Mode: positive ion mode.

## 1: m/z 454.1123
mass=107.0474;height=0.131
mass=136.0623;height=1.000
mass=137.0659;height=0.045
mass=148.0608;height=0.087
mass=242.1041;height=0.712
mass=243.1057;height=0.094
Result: Ion formula C17H21N5O8P+; adduct and structure open. Estimated probability 0.91. Retention 49 s.
Assigned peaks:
148.0608 = C5H10NO4+
136.0623 = C5H6N5+
107.0474 = C5H5N3+•

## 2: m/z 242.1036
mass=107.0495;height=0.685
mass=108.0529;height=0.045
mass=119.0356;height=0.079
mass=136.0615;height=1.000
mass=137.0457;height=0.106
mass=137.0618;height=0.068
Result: Likely formula C12H11N5O ([M+H]+, ion C12H12N5O+). Estimated probability 0.98. Retention 91 s.
Assigned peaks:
137.0457 = C5H5N4O+
136.0615 = C5H6N5+
119.0356 = C5H3N4+
107.0495 = C7H7O+

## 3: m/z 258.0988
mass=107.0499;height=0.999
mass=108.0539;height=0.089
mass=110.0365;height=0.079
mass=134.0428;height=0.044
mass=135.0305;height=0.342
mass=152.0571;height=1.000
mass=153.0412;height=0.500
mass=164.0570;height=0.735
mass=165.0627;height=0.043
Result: Ion formula C12H12N5O2+; adduct and structure open. Estimated probability 1.00. Retention 209 s.
Assigned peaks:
164.0570 = C6H6N5O+ (loss of C6H6O)
153.0412 = C5H5N4O2+
152.0571 = C5H6N5O+
135.0305 = C5H3N4O+
107.0499 = C7H7O+

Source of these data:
Source given for the study: food metagenome
Mass spectrometer: maXis
Setting: solid material, frozen
Extract: ethanol-water (19:1)
Material: Bamboo_shoots_cooked_fat_added_in_cooking
Method: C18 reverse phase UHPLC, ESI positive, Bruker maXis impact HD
Food category: food_source_plant
Study: GFOP - Food - Beverage - Data set 1
Repository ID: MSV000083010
